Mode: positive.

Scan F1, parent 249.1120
55.0547|22 "C4H7+"; 81.0701|5 "C6H9+"; 84.0445|8; 91.0543|10 "C7H7+"; 102.0551|8; 105.0700|7 "C8H9+"; 119.0856|10 "C9H11+"; 121.1012|5 "C9H13+"; 130.0500|6; 133.1011|10 "C10H13+"; 143.0857|5 "C11H11+"; 153.0547|46 "C8H9O3+"; 161.0963|21 "C11H13O+"; 165.0547|100 "C9H9O3+"; 175.1118|6 "C12H15O+"; 189.0911|34 "C12H13O2+"; 203.1066|7 "C13H15O2+"; 207.1017|70 "C12H15O3+"
Identity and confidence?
The ion is C14H17O4+. Confidence 0.99. Retention 4.3 min.

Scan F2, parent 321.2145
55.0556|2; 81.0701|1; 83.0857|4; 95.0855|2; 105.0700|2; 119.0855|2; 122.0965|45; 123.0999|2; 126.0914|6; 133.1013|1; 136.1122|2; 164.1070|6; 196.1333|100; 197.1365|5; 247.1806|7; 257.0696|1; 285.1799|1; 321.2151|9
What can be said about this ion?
No confident match or formula. Retention 4.2 min.

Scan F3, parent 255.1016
81.0700|3; 95.0492|4 "C6H7O+"; 95.0856|3; 105.0336|68 "C7H5O+"; 106.0370|2; 107.0855|3; 121.1011|3; 131.0494|2 "C9H7O+"; 173.1324|3; 177.0547|12 "C10H9O3+"; 191.1435|2; 194.0725|5; 201.1277|3; 209.0963|100 "C15H13O+"; 210.0996|6; 219.1383|6; 237.1485|5; 255.1013|13 "C16H15O3+ precursor"
Best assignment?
Tentative: Ketoprofen (C16H14O3, [M+H]+), CC(C(=O)O)c1cccc(C(=O)c2ccccc2)c1, or a close isomer. Belongs to Benzene and substituted derivatives. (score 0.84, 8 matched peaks). Retention 4.1 min.

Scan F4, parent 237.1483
67.0546|34 "C5H7+"; 79.0545|28 "C6H7+"; 81.0701|50 "C6H9+"; 91.0543|48 "C7H7+"; 93.0700|80 "C7H9+"; 95.0856|71 "C7H11+"; 107.0856|70 "C8H11+"; 109.1013|26 "C8H13+"; 121.0648|25 "C8H9O+"; 131.0855|24 "C10H11+"; 135.0804|45 "C9H11O+"; 149.0598|90 "C9H9O2+"; 150.0075|36; 173.1327|44 "C13H17+"; 191.1431|54 "C13H19O+"; 195.1380|53 "C12H19O2+"; 219.1381|39 "C14H19O2+"; 237.1485|100 "C14H21O3+ precursor"
Which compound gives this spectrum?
The ion is C14H21O3+. Confidence 1.00. Retention 4.4 min.

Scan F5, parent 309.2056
81.0701|58 "C6H9+"; 85.0287|56; 93.0700|41 "C7H9+"; 95.0856|49 "C7H11+"; 105.0700|35 "C8H9+"; 107.0855|50 "C8H11+"; 109.1013|41 "C8H13+"; 119.0858|39 "C9H11+"; 121.1012|42 "C9H13+"; 133.1013|50 "C10H13+"; 135.1169|39 "C10H15+"; 145.1013|45 "C11H13+"; 147.1170|38 "C11H15+"; 231.1745|38 "C16H23O+"; 263.2001|35; 273.1848|100 "C18H25O2+"; 291.1951|84 "C18H27O3+"; 309.2039|78 "C18H29O4+ precursor"
What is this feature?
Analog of 4-hydroxy-6-[2-(2-methyl-1,2,4a,5,6,7,8,8a-octahydronaphthalen-1-yl)ethyl]oxan-2-one (CC1C=CC2CCCCC2C1CCC1CC(O)CC(=O)O1); mass difference +15.9949, +O. Ion C18H29O4+, neutral C18H28O4. Treat the relationship as a lead only. Retention 4.2 min.

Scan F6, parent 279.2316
67.0546|71 "C5H7+"; 69.0703|25 "C5H9+"; 81.0701|100 "C6H9+"; 93.0700|25 "C7H9+"; 95.0856|83 "C7H11+"; 107.0855|29 "C8H11+"; 109.1013|53 "C8H13+"; 121.1012|29 "C9H13+"; 123.1169|34 "C9H15+"; 133.1013|39 "C10H13+"; 135.1167|19 "C10H15+"; 137.1328|18 "C10H17+"; 149.0966|16 "C10H13O+"; 151.1118|40 "C10H15O+"; 183.1381|42 "C11H19O2+"; 261.1849|20; 261.2210|16 "C18H29O+"; 279.2316|76 "C18H31O2+ precursor"
What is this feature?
The ion is best explained as C18H31O2+. Retention 4.3 min.

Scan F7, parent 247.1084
83.0606|5 "C4H7N2+"; 84.0446|47 "C4H6NO+"; 91.0543|100 "C7H7+ benzyl/tropylium"; 92.0575|3; 93.0701|2; 95.0856|2; 101.0711|3 "C4H9N2O+"; 102.0550|8; 105.0698|2; 124.0870|21; 129.0659|71 "C5H9N2O2+ (*NC1CCC(=O)NC1=O)"; 130.0500|9; 130.0644|6; 133.1013|2; 136.0758|41 "C8H10NO+ (*NC(=O)Cc1ccccc1)"; 145.1012|2; 187.1483|3; 247.1077|2 "C13H15N2O3+ precursor"
What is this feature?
[M+H]+ of Antineoplaston A10 (C13H14N2O3); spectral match. C(C(=O)NC1CCC(=O)NC1=O)c1ccccc1. (Organic acids and derivatives > Carboxylic acids and derivatives). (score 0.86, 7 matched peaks). Retention 4.4 min.

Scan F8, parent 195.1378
79.0544|46 "C6H7+"; 81.0700|17 "C6H9+"; 91.0542|12 "C7H7+"; 93.0700|77 "C7H9+"; 95.0856|14 "C7H11+"; 107.0855|27 "C8H11+"; 113.9637|22; 121.0285|29; 121.0648|24 "C8H9O+"; 125.0597|11 "C7H9O2+"; 133.1011|15 "C10H13+"; 135.0805|15 "C9H11O+"; 135.1168|100 "C10H15+"; 138.0661|28; 149.1327|16 "C11H17+"; 150.0074|23; 168.0179|11; 177.1274|28 "C12H17O+"
Identity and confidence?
The ion is C12H19O2+. Confidence 1.00. Retention 4.4 min.

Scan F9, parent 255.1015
67.0546|3; 69.0702|2; 81.0701|5; 86.0965|2; 87.0442|3; 93.0699|2 "C7H9+"; 95.0491|4 "C6H7O+"; 95.0856|3; 105.0336|62 "C7H5O+"; 123.1168|2; 131.0490|2 "C9H7O+"; 132.1021|2; 177.0546|11 "C10H9O3+"; 194.0728|6; 195.1012|5; 209.0962|100 "C15H13O+"; 210.0997|6; 255.1013|14 "C16H15O3+ precursor"
Best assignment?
Formula C16H14O3, ion [M+H]+. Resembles Ketoprofen (CC(C(=O)O)c1cccc(C(=O)c2ccccc2)c1) but not peak for peak; possibly an isomer. Class: Benzene and substituted derivatives. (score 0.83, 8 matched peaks). Retention 4.3 min.

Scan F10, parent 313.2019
81.0701|36 "C6H9+"; 95.0856|37 "C7H11+"; 105.0700|30 "C8H9+"; 107.0857|29 "C8H11+"; 119.0856|39 "C9H11+"; 121.1013|29 "C9H13+"; 133.1012|36 "C10H13+"; 147.1168|27 "C11H15+"; 161.0963|32 "C11H13O+"; 161.1326|32 "C12H17+"; 175.1120|28; 217.1588|52 "C15H21O+"; 231.1745|60 "C16H23O+"; 235.1695|33 "C15H23O2+"; 241.1591|30 "C17H21O+"; 249.1850|30 "C16H25O2+"; 259.1692|100 "C17H23O2+"; 277.1798|54 "C17H25O3+"
What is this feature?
Ion formula probably C17H29O5+. Confidence 0.63. Retention 4.1 min.

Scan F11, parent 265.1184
81.0701|4; 83.0606|5 "C4H7N2+"; 84.0446|20 "C4H6NO+"; 91.0543|17 "C7H7+"; 101.0710|4 "C4H9N2O+"; 107.0856|2; 129.0659|13 "C5H9N2O2+"; 130.0500|100 "C5H8NO3+"; 131.0534|2; 136.0758|16 "C8H10NO+"; 137.0598|9; 147.0765|12 "C5H11N2O3+"; 170.0779|2; 206.1140|3; 215.1212|5; 224.1248|25; 233.1311|21; 242.1352|4
What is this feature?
[M+H]+ of C13H16N2O4. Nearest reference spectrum Phenylacetylglutamine, NC(=O)CCC(NC(=O)Cc1ccccc1)C(=O)O; the fit is partial, so an isomer is as likely. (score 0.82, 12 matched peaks). Retention 4.3 min.

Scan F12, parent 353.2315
69.0701|39 "C5H9+"; 81.0700|93 "C6H9+"; 93.0700|48 "C7H9+"; 95.0856|57 "C7H11+"; 99.0441|70 "C5H7O2+"; 105.0700|43 "C8H9+"; 107.0856|64 "C8H11+"; 109.1013|46 "C8H13+"; 119.0857|46 "C9H11+"; 121.1012|51 "C9H13+"; 133.1012|58 "C10H13+"; 145.1016|41 "C11H13+"; 159.1167|41 "C12H15+"; 247.1893|44 "C13H27O4+"; 299.1994|86 "C20H27O2+"; 317.2114|71 "C20H29O3+"; 335.2195|54; 353.2332|100 "C20H33O5+ precursor"
What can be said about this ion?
Ion formula probably C20H33O5+. Confidence 0.89. Retention 4.2 min.

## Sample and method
Species: Homo sapiens
MS platform: Q Exactive
Sample: method: C18 positive ESI, Q Exactive; material: urine; extract: methanol; clinical group: healthy
Study: Amerindians UrbanizationGradient
